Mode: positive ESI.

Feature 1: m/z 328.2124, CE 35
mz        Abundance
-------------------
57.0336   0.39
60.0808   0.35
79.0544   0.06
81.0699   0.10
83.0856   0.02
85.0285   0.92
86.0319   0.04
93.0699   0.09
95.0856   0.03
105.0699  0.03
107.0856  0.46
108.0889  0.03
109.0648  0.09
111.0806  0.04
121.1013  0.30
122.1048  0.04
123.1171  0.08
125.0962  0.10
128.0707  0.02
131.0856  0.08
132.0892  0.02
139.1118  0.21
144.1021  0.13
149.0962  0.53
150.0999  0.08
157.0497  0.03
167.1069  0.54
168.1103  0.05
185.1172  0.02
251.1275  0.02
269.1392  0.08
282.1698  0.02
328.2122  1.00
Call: CAR 10:2;O, C17H29NO5, [M+H]+; acylcarnitine by its class-specific fragments. Only the carbons, unsaturation and extra oxygens of the chain are known. Eluted at 6.2 min.
Peak assignments: 328.2122 C17H30NO5+ precursor | 269.1392 C14H21O5+ (C3H9N lost) | 167.1069 C10H15O2+ | 149.0962 C10H13O+ | 144.1021 C7H14NO2+ | 139.1118 C9H15O+ | 131.0856 C10H11+ | 125.0962 C8H13O+ | 123.1171 C9H15+ | 121.1013 C9H13+ | 111.0806 C7H11O+ | 109.0648 C7H9O+ | 107.0856 C8H11+ | 93.0699 C7H9+ | 85.0285 C4H5O2+ | 81.0699 C6H9+ | 79.0544 C6H7+ | 60.0808 C3H10N+ | 57.0336 C3H5O+

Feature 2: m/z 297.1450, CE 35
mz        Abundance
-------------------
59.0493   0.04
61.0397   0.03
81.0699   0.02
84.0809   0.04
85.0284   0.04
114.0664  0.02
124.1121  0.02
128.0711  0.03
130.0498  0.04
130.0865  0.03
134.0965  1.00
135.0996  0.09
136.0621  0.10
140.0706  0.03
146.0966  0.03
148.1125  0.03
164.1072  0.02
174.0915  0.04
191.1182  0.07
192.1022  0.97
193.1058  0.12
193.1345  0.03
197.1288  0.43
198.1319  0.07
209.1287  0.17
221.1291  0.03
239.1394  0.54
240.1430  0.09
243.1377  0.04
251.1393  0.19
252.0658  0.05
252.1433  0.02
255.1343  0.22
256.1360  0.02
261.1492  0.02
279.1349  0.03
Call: Likely formula C14H20N2O5 ([M+H]+, ion C14H21N2O5+). Eluted at 6.2 min.
Peak assignments: 255.1343 C12H19N2O4+ (C2H2O lost) | 251.1393 C13H19N2O3+ (CH2O2 lost) | 239.1394 C12H19N2O3+ (C2H2O2 lost) | 209.1287 C11H17N2O2+ (C3H4O3 lost) | 197.1288 C10H17N2O2+ | 192.1022 C11H14NO2+ | 191.1182 C11H15N2O+ | 134.0965 C9H12N+ | 84.0809 C5H10N+
Candidates for C14H20N2O5 [M+H]+, with the chance of each: CC(=O)NC(CCCCn1cccc1C(=O)CO)C(=O)O (in silico) 0.11 | CC(=O)NC(CCCCn1c(C=O)ccc1CO)C(=O)O (in silico) 0.03 | none of these 0.86

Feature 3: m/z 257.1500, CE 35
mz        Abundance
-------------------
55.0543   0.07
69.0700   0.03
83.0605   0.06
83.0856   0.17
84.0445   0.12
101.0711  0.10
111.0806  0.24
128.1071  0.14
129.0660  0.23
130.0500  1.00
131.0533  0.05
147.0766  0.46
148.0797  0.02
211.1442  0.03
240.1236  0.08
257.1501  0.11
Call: Likely formula C12H20N2O4 ([M+H]+, ion C12H21N2O4+). Class: Carboxylic acids and derivatives. Eluted at 6.2 min.
Peak assignments: 257.1501 C12H21N2O4+ precursor | 240.1236 C12H18NO4+ (NH3 lost) | 147.0766 C5H11N2O3+ | 130.0500 C5H8NO3+ | 129.0660 C5H9N2O2+ | 128.1071 C7H14NO+ | 111.0806 C7H11O+ | 101.0711 C4H9N2O+ | 84.0445 C4H6NO+ | 83.0856 C6H11+ | 83.0605 C4H7N2+ | 55.0543 C4H7+
Candidates for C12H20N2O4 [M+H]+, with the chance of each: N(2)-[(2E)-3-methylhex-2-enoyl]-glutamine, CCCC(C)=CC(=O)NC(CCC(N)=O)C(=O)O 0.17 | 5-amino-2-(hept-2-enoylamino)-5-oxopentanoic acid, CCCCC=CC(=O)NC(CCC(N)=O)C(=O)O (in silico) 0.06 | none of these 0.77

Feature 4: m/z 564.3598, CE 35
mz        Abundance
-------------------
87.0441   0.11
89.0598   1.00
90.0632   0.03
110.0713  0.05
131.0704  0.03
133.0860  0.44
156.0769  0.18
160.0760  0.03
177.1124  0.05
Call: Tentative: dodecaethylene glycol (C24H50O13, [M+NH4]+), OCCOCCOCCOCCOCCOCCOCCOCCOCCOCCOCCOCCO, or a close isomer. Eluted at 6.2 min.
Peak assignments: 177.1124 C8H17O4+ | 133.0860 C6H13O3+ | 131.0704 C6H11O3+ | 89.0598 C4H9O2+ | 87.0441 C4H7O2+

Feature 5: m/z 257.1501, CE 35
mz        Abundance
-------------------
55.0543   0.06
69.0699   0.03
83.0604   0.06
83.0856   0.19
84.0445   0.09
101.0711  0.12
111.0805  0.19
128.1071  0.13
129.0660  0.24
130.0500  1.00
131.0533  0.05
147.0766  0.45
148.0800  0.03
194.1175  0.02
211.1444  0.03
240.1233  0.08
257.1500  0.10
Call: Likely formula C12H20N2O4 ([M+H]+, ion C12H21N2O4+). Class: Carboxylic acids and derivatives. Eluted at 6.2 min.
Peak assignments: 257.1500 C12H21N2O4+ precursor | 240.1233 C12H18NO4+ (NH3 lost) | 147.0766 C5H11N2O3+ | 130.0500 C5H8NO3+ | 129.0660 C5H9N2O2+ | 128.1071 C7H14NO+ | 111.0805 C7H11O+ | 101.0711 C4H9N2O+ | 84.0445 C4H6NO+ | 83.0856 C6H11+ | 83.0604 C4H7N2+ | 55.0543 C4H7+
Candidates for C12H20N2O4 [M+H]+, with the chance of each: N(2)-[(2E)-3-methylhex-2-enoyl]-glutamine, CCCC(C)=CC(=O)NC(CCC(N)=O)C(=O)O 0.17 | 5-amino-2-(hept-2-enoylamino)-5-oxopentanoic acid, CCCCC=CC(=O)NC(CCC(N)=O)C(=O)O (in silico) 0.06 | none of these 0.77

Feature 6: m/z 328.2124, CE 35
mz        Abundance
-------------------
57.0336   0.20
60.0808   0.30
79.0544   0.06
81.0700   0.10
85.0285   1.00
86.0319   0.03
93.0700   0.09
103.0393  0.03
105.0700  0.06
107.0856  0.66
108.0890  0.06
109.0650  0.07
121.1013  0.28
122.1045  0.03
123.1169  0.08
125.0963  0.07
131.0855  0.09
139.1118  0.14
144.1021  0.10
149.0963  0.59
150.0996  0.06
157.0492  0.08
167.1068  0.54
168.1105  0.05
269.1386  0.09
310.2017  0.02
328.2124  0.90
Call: Fragments are those of a acylcarnitine. Mass fits CAR 10:2;O, C17H29NO5, as [M+H]+. Eluted at 6.2 min.
Peak assignments: 328.2124 C17H30NO5+ precursor | 269.1386 C14H21O5+ (C3H9N lost) | 167.1068 C10H15O2+ | 157.0492 C7H9O4+ | 149.0963 C10H13O+ | 144.1021 C7H14NO2+ | 139.1118 C9H15O+ | 131.0855 C10H11+ | 125.0963 C8H13O+ | 123.1169 C9H15+ | 121.1013 C9H13+ | 109.0650 C7H9O+ | 107.0856 C8H11+ | 105.0700 C8H9+ | 93.0700 C7H9+ | 85.0285 C4H5O2+ | 81.0700 C6H9+ | 79.0544 C6H7+ | 60.0808 C3H10N+ | 57.0336 C3H5O+

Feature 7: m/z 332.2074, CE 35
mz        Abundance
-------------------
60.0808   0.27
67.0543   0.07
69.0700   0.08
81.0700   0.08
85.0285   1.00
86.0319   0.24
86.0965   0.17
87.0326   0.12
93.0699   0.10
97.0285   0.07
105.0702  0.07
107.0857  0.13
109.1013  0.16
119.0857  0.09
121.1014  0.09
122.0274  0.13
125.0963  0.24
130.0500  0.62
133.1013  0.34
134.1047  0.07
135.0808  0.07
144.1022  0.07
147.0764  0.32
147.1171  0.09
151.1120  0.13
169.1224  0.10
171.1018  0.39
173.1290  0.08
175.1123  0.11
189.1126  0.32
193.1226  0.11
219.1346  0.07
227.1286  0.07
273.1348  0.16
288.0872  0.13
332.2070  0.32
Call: Level 3: CAR 9:1;O2 | C16H29NO6 | [M+H]+. Only the carbons, unsaturation and extra oxygens of the chain are known. Eluted at 6.2 min.
Peak assignments: 332.2070 C16H30NO6+ precursor | 227.1286 C12H19O4+ | 189.1126 C9H17O4+ | 175.1123 C12H15O+ | 171.1018 C9H15O3+ | 169.1224 C10H17O2+ | 151.1120 C10H15O+ | 147.1171 C11H15+ | 144.1022 C7H14NO2+ | 135.0808 C9H11O+ | 133.1013 C10H13+ | 130.0500 C5H8NO3+ | 125.0963 C8H13O+ | 121.1014 C9H13+ | 119.0857 C9H11+ | 109.1013 C8H13+ | 107.0857 C8H11+ | 105.0702 C8H9+ | 97.0285 C5H5O2+ | 93.0699 C7H9+ | 86.0965 C5H12N+ | 85.0285 C4H5O2+ | 81.0700 C6H9+ | 69.0700 C5H9+ | 67.0543 C5H7+ | 60.0808 C3H10N+

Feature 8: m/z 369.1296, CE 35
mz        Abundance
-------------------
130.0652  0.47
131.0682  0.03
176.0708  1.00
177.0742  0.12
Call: Likely formula C16H17NO8 ([M+NH4]+, ion C16H21N2O8+). Eluted at 6.2 min.
Peak assignments: 176.0708 C10H10NO2+ | 130.0652 C9H8N+
Candidates for C16H17NO8 [M+NH4]+, with the chance of each: O=C(O)Cc1cn(C2OC(C(=O)O)C(O)C(O)C2O)c2ccccc12 (in silico) 0.13 | Indolylacetylglucuronide, O=C(Cc1c[nH]c2ccccc12)OC1OC(C(=O)O)C(O)C(O)C1O 0.05 | none of these 0.82

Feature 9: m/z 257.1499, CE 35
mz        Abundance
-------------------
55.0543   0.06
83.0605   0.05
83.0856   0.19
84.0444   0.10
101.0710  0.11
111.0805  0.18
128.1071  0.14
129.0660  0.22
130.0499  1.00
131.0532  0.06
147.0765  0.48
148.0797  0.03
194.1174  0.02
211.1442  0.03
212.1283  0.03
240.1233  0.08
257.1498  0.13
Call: Likely formula C12H20N2O4 ([M+H]+, ion C12H21N2O4+). Class: Carboxylic acids and derivatives. Eluted at 6.2 min.
Peak assignments: 257.1498 C12H21N2O4+ precursor | 240.1233 C12H18NO4+ (NH3 lost) | 147.0765 C5H11N2O3+ | 130.0499 C5H8NO3+ | 129.0660 C5H9N2O2+ | 128.1071 C7H14NO+ | 111.0805 C7H11O+ | 101.0710 C4H9N2O+ | 84.0444 C4H6NO+ | 83.0856 C6H11+ | 83.0605 C4H7N2+ | 55.0543 C4H7+
Candidates for C12H20N2O4 [M+H]+, with the chance of each: N(2)-[(2E)-3-methylhex-2-enoyl]-glutamine, CCCC(C)=CC(=O)NC(CCC(N)=O)C(=O)O 0.17 | 5-amino-2-(hept-2-enoylamino)-5-oxopentanoic acid, CCCCC=CC(=O)NC(CCC(N)=O)C(=O)O (in silico) 0.06 | none of these 0.77

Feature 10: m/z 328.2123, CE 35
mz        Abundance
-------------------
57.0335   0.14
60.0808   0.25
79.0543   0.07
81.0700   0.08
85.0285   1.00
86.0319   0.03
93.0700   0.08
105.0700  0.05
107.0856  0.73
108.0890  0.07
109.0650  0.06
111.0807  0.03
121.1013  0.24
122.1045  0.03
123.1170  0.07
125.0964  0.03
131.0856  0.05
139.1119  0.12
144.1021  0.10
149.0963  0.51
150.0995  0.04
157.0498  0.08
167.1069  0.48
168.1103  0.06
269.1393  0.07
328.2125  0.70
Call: Fragments are those of a acylcarnitine. Mass fits CAR 10:2;O, C17H29NO5, as [M+H]+. Only the carbons, unsaturation and extra oxygens of the chain are known. Eluted at 6.3 min.
Peak assignments: 328.2125 C17H30NO5+ precursor | 269.1393 C14H21O5+ (C3H9N lost) | 167.1069 C10H15O2+ | 157.0498 C7H9O4+ | 149.0963 C10H13O+ | 144.1021 C7H14NO2+ | 139.1119 C9H15O+ | 131.0856 C10H11+ | 123.1170 C9H15+ | 121.1013 C9H13+ | 109.0650 C7H9O+ | 107.0856 C8H11+ | 105.0700 C8H9+ | 93.0700 C7H9+ | 85.0285 C4H5O2+ | 81.0700 C6H9+ | 79.0543 C6H7+ | 60.0808 C3H10N+ | 57.0335 C3H5O+

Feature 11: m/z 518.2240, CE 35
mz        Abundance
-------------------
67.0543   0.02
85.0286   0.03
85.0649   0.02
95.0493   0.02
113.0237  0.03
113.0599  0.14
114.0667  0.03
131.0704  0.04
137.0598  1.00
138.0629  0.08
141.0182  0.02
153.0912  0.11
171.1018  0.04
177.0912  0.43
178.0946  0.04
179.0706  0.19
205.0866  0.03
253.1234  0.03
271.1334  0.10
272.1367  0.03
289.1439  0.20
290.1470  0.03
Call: Likely formula C23H32O12 ([M+NH4]+, ion C23H36NO12+). Eluted at 6.3 min.
Peak assignments: 289.1439 C17H21O4+ | 271.1334 C17H19O3+ | 179.0706 C10H11O3+ | 177.0912 C11H13O2+ | 153.0912 C9H13O2+ | 137.0598 C8H9O2+ | 131.0704 C6H11O3+ | 113.0599 C6H9O2+

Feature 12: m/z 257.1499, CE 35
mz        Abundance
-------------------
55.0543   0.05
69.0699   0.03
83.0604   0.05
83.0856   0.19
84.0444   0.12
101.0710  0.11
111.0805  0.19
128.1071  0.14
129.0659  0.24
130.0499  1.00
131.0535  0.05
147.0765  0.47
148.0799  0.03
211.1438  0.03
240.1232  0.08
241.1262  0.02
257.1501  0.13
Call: Likely formula C12H20N2O4 ([M+H]+, ion C12H21N2O4+). Eluted at 6.3 min.
Peak assignments: 257.1501 C12H21N2O4+ precursor | 240.1232 C12H18NO4+ (NH3 lost) | 147.0765 C5H11N2O3+ | 130.0499 C5H8NO3+ | 129.0659 C5H9N2O2+ | 128.1071 C7H14NO+ | 111.0805 C7H11O+ | 101.0710 C4H9N2O+ | 84.0444 C4H6NO+ | 83.0856 C6H11+ | 83.0604 C4H7N2+ | 55.0543 C4H7+
Candidates for C12H20N2O4 [M+H]+, with the chance of each: N(2)-[(2E)-3-methylhex-2-enoyl]-glutamine, CCCC(C)=CC(=O)NC(CCC(N)=O)C(=O)O 0.17 | 5-amino-2-(hept-2-enoylamino)-5-oxopentanoic acid, CCCCC=CC(=O)NC(CCC(N)=O)C(=O)O (in silico) 0.06 | none of these 0.77

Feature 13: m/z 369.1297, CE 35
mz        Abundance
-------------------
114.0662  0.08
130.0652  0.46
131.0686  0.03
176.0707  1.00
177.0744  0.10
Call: Likely formula C16H17NO8 ([M+NH4]+, ion C16H21N2O8+). Eluted at 6.3 min.
Peak assignments: 176.0707 C10H10NO2+ | 130.0652 C9H8N+
Candidates for C16H17NO8 [M+NH4]+, with the chance of each: O=C(O)Cc1cn(C2OC(C(=O)O)C(O)C(O)C2O)c2ccccc12 (in silico) 0.13 | Indolylacetylglucuronide, O=C(Cc1c[nH]c2ccccc12)OC1OC(C(=O)O)C(O)C(O)C1O 0.05 | none of these 0.82

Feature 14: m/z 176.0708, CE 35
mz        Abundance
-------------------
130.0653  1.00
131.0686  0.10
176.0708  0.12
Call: Likely formula C10H9NO2 ([M+H]+, ion C10H10NO2+). Eluted at 6.3 min.
Peak assignments: 176.0708 C10H10NO2+ precursor | 130.0653 C9H8N+ (CH2O2 lost)

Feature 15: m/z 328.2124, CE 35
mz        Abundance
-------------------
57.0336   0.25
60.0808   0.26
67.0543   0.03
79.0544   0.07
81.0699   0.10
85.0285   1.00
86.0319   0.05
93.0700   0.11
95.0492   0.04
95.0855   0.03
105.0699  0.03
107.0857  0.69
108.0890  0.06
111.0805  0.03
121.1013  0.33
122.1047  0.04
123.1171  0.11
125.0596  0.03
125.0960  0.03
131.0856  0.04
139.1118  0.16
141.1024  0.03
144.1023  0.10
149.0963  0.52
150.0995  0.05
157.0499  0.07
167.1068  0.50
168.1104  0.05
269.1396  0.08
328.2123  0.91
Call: CAR 10:2;O, C17H29NO5, [M+H]+; acylcarnitine by its class-specific fragments. Eluted at 6.3 min.
Peak assignments: 328.2123 C17H30NO5+ precursor | 269.1396 C14H21O5+ (C3H9N lost) | 167.1068 C10H15O2+ | 157.0499 C7H9O4+ | 149.0963 C10H13O+ | 144.1023 C7H14NO2+ | 139.1118 C9H15O+ | 123.1171 C9H15+ | 121.1013 C9H13+ | 107.0857 C8H11+ | 93.0700 C7H9+ | 85.0285 C4H5O2+ | 81.0699 C6H9+ | 79.0544 C6H7+ | 60.0808 C3H10N+ | 57.0336 C3H5O+

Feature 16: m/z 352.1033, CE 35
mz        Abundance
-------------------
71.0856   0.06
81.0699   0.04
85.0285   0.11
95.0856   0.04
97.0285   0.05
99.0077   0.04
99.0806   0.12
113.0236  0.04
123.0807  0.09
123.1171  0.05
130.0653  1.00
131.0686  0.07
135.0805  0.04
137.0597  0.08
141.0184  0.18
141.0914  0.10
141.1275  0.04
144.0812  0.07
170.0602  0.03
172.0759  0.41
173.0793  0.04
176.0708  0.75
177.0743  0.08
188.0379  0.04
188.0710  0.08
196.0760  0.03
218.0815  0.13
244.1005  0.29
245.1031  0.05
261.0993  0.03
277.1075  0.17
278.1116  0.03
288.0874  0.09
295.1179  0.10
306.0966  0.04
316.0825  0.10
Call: Likely formula C16H17NO8 ([M+H]+, ion C16H18NO8+). Eluted at 6.3 min.
Peak assignments: 316.0825 C16H14NO6+ (2 H2O lost) | 306.0966 C15H16NO6+ (CH2O2 lost) | 288.0874 C15H14NO5+ (CH2O2 + H2O lost) | 277.1075 C15H17O5+ (CHNO3 lost) | 218.0815 C12H12NO3+ | 188.0710 C11H10NO2+ | 176.0708 C10H10NO2+ | 172.0759 C11H10NO+ | 144.0812 C10H10N+ | 141.0914 C8H13O2+ | 141.0184 C6H5O4+ | 137.0597 C8H9O2+ | 130.0653 C9H8N+ | 123.0807 C8H11O+ | 113.0236 C5H5O3+ | 99.0806 C6H11O+ | 97.0285 C5H5O2+ | 95.0856 C7H11+ | 85.0285 C4H5O2+ | 81.0699 C6H9+ | 71.0856 C5H11+
Candidates for C16H17NO8 [M+H]+, with the chance of each: O=C(O)Cc1cn(C2OC(C(=O)O)C(O)C(O)C2O)c2ccccc12 (in silico) 0.15 | Indolylacetylglucuronide, O=C(Cc1c[nH]c2ccccc12)OC1OC(C(=O)O)C(O)C(O)C1O 0.03 | none of these 0.82

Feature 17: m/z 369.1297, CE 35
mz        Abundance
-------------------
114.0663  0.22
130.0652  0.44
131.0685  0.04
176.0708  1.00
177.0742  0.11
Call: Likely formula C16H17NO8 ([M+NH4]+, ion C16H21N2O8+). Eluted at 6.3 min.
Peak assignments: 176.0708 C10H10NO2+ | 130.0652 C9H8N+
Candidates for C16H17NO8 [M+NH4]+, with the chance of each: Indolylacetylglucuronide, O=C(Cc1c[nH]c2ccccc12)OC1OC(C(=O)O)C(O)C(O)C1O 0.17 | O=C(O)Cc1cn(C2OC(C(=O)O)C(O)C(O)C2O)c2ccccc12 (in silico) 0.07 | none of these 0.76

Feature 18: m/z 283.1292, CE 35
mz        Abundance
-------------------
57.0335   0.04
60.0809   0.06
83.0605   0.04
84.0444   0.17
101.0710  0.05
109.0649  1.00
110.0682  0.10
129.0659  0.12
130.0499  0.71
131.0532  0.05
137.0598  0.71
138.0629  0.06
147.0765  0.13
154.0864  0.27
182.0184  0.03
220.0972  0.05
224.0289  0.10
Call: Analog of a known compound (CC=CC=CC(=O)NC(CCC(N)=O)C(=O)O); mass difference +42.0106, +C2H2O. That gives C13H18N2O5 ([M+H]+). The scaffold is a hypothesis. Eluted at 6.3 min.
Peak assignments: 154.0864 C8H12NO2+ | 147.0765 C5H11N2O3+ | 137.0598 C8H9O2+ | 130.0499 C5H8NO3+ | 129.0659 C5H9N2O2+ | 109.0649 C7H9O+ | 101.0710 C4H9N2O+ | 84.0444 C4H6NO+ | 83.0605 C4H7N2+ | 57.0335 C3H5O+

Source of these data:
MS platform: Thermo Orbitrap Exploris 480
Study design: Urine metabolite profiling of men at baseline altitude and after a month at high altitude to find metabolic changes caused by hypobaric hypoxia.
Preparation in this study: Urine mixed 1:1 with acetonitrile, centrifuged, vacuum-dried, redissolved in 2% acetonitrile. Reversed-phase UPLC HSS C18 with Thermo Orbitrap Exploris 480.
Run type: pooled QC
Sample: sample source: Solvent Mixture; chromatography: Reversed phase; ACQUITY UPLC HSS C18 (100 x 2.1mm,1.8um)
Data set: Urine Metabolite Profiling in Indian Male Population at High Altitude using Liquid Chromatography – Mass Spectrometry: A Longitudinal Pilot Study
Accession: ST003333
